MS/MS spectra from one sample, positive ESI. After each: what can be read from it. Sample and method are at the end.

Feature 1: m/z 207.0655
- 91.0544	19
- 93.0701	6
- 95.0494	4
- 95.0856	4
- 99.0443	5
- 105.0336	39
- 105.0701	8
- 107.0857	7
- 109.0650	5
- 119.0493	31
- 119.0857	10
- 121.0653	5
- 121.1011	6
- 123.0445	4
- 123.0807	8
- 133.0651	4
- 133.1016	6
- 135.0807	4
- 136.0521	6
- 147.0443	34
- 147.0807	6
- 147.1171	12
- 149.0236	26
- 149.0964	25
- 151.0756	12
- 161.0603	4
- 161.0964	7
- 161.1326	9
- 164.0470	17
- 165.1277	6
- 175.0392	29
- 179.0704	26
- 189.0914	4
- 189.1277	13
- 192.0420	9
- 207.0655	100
Ion formula C11H11O4+; adduct and structure open. (p = 1.00). RT = 3.2 min

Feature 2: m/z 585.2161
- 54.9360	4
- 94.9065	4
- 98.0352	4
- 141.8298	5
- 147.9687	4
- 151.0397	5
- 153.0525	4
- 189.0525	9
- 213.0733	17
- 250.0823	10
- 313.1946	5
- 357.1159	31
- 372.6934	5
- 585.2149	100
Likely formula C25H38O14 ([M+Na]+, ion C25H38NaO14+). (p = 0.93). RT = 2.8 min.
Possible structures for C25H38O14 [M+Na]+ (probability): CCOC(=O)CC(C)(O)CC(=O)OCC1OC(Oc2c(OC)cc(CC(O)CO)cc2OC)C(O)C(O)C1O (in silico) 0.18; something else 0.82

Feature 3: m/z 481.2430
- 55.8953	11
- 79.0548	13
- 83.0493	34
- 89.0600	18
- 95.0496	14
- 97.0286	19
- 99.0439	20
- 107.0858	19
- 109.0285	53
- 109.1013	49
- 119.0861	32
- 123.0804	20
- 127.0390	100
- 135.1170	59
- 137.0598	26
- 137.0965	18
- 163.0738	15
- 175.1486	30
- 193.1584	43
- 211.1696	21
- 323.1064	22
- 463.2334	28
Ion formula C25H37O9+; adduct and structure open. (p = 0.99). RT = 3.2 min

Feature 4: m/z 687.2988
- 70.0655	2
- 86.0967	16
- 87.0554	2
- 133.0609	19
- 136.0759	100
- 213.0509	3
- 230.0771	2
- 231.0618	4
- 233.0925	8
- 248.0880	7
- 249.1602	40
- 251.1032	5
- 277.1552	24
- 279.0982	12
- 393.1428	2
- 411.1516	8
Likely formula C32H42N6O11 ([M+H]+, ion C32H43N6O11+). (p = 1.00). RT = 2.3 min.
Possible structures for C32H42N6O11 [M+H]+ (probability): CC(C)CC(NC(=O)C(N)Cc1ccc(O)cc1)C(=O)NC(Cc1ccc(O)cc1)C(=O)NC(CC(=O)O)C(=O)NC(CC(N)=O)C(=O)O 0.30; CCC(C)C(NC(=O)C(N)Cc1ccc(O)cc1)C(=O)NC(Cc1ccc(O)cc1)C(=O)NC(CC(=O)O)C(=O)NC(CC(N)=O)C(=O)O (in silico) 0.05; something else 0.65

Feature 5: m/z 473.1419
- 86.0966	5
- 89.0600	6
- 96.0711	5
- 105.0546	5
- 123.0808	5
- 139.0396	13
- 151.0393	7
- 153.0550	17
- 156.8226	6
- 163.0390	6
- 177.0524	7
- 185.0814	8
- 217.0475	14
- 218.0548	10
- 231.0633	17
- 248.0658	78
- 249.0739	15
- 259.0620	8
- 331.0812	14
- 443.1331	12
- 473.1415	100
Ion formula C22H26NaO10+; adduct and structure open. (p = 0.99). RT = 3.0 min

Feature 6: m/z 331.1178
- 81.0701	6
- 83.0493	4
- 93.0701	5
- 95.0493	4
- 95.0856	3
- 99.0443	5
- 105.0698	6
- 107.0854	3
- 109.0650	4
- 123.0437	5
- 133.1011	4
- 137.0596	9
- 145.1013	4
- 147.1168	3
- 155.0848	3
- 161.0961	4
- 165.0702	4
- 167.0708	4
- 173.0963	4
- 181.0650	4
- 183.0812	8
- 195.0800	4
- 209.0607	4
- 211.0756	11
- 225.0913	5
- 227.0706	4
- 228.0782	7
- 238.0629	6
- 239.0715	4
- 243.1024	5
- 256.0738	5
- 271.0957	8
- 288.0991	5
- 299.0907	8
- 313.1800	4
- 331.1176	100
Ion formula C18H19O6+; adduct and structure open. (p = 0.97). RT = 3.5 min

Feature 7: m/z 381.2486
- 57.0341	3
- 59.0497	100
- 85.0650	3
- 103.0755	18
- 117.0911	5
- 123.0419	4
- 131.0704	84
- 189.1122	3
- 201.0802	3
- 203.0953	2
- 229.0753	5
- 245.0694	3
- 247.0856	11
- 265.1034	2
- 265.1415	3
Likely formula C18H36O8 ([M+H]+, ion C18H37O8+). (p = 0.94). RT = 3.5 min.
Possible structures for C18H36O8 [M+H]+ (probability): CC(O)COC(C)COC(C)COC(C)COC(C)COC(C)C(=O)O (in silico) 0.18; CC(O)COC(C)COC(C)COC(C)C(=O)OC(C)COC(C)CO 0.05; CC(O)COC(C)COC(C)COC(C)COC(C)COCCC(=O)O 0.03; something else 0.74

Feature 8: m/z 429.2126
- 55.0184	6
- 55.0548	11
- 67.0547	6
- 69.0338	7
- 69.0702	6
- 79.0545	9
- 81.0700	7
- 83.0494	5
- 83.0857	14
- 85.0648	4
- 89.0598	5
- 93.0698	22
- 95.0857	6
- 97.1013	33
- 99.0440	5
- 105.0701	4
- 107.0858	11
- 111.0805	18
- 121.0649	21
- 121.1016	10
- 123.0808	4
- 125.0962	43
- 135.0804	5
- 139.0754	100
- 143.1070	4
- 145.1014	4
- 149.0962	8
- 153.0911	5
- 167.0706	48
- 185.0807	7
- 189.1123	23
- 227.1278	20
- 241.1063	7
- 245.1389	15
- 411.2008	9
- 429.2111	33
Main product ions: 167.0706 C9H11O3+, 139.0754 C8H11O2+, 125.0962 C8H13O+. Ion formula C21H33O9+; adduct and structure open. (p = 0.95). RT = 3.5 min

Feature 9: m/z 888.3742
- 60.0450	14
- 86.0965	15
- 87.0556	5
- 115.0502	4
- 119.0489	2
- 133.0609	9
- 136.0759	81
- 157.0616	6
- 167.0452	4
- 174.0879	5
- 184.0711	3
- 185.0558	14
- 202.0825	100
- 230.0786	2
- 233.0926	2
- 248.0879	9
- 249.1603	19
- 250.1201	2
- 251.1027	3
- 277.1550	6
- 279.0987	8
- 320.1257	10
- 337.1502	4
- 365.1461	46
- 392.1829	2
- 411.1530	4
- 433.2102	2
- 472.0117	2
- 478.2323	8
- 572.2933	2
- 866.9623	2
Likely formula C39H53N9O15 ([M+H]+, ion C39H54N9O15+). Class: Peptidomimetics. (p = 0.91). RT = 2.4 min

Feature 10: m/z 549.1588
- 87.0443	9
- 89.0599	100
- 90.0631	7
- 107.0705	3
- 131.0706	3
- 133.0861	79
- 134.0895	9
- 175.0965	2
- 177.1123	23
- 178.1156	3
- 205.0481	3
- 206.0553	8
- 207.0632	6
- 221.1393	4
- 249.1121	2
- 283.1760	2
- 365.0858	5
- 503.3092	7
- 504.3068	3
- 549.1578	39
Likely formula C24H30O13 ([M+Na]+, ion C24H30NaO13+). (p = 0.95). RT = 2.6 min.
Possible structures for C24H30O13 [M+Na]+ (probability): COc1cc(C(=O)OCC2OC(Oc3c(OC)cc(CO)cc3OC)C(O)C(O)C2O)cc(OC)c1O (in silico) 0.17; COc1cc(C(=O)OCC2OC(Oc3cc(OC)c(OC)c(OC)c3)C(O)C(O)C2O)cc(OC)c1O 0.05; something else 0.78

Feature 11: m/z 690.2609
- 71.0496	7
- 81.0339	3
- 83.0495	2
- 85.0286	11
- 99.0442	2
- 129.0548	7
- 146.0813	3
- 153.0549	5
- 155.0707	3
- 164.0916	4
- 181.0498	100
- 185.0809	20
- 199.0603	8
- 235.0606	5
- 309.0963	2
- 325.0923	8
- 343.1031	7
Likely formula C30H40O17 ([M+NH4]+, ion C30H44NO17+). Class: Tannins. (p = 0.99). RT = 2.9 min.
Possible structures for C30H40O17 [M+NH4]+ (probability): COc1cc(OC)c(OC2OC(COC(=O)c3cc(OC)c(OC4OC(C)C(O)C(O)C4O)c(OC)c3)C(O)C(O)C2O)c(OC)c1 (in silico) 0.07; COc1cc(OC2OC(COC(=O)c3cc(OC)c(OC4OC(C)C(O)C(O)C4O)c(OC)c3)C(O)C(O)C2O)cc(OC)c1OC (in silico) 0.06; something else 0.87

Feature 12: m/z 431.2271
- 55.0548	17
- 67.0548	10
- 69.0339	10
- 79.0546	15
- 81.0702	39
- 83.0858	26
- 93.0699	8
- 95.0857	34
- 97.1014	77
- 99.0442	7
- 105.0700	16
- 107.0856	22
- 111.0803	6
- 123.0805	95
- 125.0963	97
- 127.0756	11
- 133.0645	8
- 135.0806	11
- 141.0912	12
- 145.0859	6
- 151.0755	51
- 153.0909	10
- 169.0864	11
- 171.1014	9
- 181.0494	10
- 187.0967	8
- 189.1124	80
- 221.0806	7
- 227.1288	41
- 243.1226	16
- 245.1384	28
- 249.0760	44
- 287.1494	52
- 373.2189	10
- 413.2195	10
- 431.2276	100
Fragments: 189.1124 C9H17O4+, 125.0963 C8H13O+, 123.0805 C8H11O+. Ion formula C21H35O9+; adduct and structure open. (p = 0.97). RT = 3.5 min

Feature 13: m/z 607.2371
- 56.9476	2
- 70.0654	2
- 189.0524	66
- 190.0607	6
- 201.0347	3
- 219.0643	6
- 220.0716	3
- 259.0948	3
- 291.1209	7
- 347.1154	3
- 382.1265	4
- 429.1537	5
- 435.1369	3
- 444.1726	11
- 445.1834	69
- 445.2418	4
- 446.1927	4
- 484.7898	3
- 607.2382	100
Likely formula C28H40O13 ([M+Na]+, ion C28H40NaO13+). (p = 0.95). RT = 2.6 min.
Possible structures for C28H40O13 [M+Na]+ (probability): COc1cc(CC(CO)C(CO)Cc2cc(OC)c(OC3OC(CO)C(O)C(O)C3O)c(OC)c2)cc(OC)c1O 0.45; COCC(Cc1cc(OC)c(O)c(OC)c1)C(COC1OC(CO)C(O)C(O)C1O)Cc1cc(O)c(O)c(OC)c1 0.04; COc1cc(CC(CO)C(COC2OC(CO)C(O)C(O)C2O)Cc2cc(OC)c(O)c(OC)c2)cc(OC)c1O 0.03; something else 0.48

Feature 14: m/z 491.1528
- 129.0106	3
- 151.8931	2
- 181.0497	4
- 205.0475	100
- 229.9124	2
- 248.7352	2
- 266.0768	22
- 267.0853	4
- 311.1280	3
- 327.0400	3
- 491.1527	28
Likely formula C22H28O11 ([M+Na]+, ion C22H28NaO11+). (p = 0.96). RT = 2.4 min.
Possible structures for C22H28O11 [M+Na]+ (probability): COc1cc(C(=O)C(CO)Oc2c(OC)cc(C(O)C(O)CO)cc2OC)cc(OC)c1O (in silico) 0.19; something else 0.81

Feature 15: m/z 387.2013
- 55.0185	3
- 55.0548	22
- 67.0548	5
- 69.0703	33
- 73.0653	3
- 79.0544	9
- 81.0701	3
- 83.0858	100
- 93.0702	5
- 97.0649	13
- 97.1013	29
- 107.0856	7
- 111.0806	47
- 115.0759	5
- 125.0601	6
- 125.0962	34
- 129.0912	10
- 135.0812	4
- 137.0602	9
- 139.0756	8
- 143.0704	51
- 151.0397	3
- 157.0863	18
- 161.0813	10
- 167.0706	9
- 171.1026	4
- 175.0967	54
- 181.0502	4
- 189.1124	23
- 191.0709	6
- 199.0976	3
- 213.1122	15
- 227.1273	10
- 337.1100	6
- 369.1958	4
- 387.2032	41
Tentative composition C19H31O8+. (p = 0.88). RT = 3.6 min

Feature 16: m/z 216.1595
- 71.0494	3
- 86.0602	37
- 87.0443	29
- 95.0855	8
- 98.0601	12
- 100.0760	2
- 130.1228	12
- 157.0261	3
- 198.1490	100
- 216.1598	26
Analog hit: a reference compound | CCCCCC(O)C=CCNCCCC(=O)O | [M+H]+ | delta -28.0313 | -C2H4. Likely C11H21NO3, observed as [M+H]+. The formula is firmer than the structure. RT = 2.0 min

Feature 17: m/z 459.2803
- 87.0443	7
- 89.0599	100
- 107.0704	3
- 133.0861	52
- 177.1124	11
Ion formula C20H43O11+; adduct and structure open. (p = 0.99). RT = 2.6 min

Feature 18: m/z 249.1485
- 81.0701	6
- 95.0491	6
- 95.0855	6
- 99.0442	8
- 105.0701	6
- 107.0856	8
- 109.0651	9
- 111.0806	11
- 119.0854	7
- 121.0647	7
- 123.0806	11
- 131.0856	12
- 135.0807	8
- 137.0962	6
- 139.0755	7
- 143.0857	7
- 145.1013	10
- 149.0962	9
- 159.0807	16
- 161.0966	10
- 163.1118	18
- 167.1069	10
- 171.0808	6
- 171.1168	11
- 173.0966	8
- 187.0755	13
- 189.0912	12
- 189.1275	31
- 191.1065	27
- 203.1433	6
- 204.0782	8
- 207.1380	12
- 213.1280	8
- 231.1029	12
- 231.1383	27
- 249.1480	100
Fragment formulas: 231.1383 C15H19O2+, 191.1065 C12H15O2+, 189.1275 C13H17O+, 163.1118 C11H15O+. Ion formula C15H21O3+; adduct and structure open. (p = 1.00). RT = 3.0 min

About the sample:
Species: Homo sapiens
Acquired on: Q Exactive
Preparation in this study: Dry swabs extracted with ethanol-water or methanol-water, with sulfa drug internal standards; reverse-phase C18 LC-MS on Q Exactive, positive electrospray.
Clinical group: Staphylococcus aureus device infection
Material: saliva swab
Method: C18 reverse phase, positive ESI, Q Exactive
Time: day 1
Extract: methanol-water (4:1)
Treatment: bacteriophage therapy with antibiotics
Dataset: Bacteriophage
Repository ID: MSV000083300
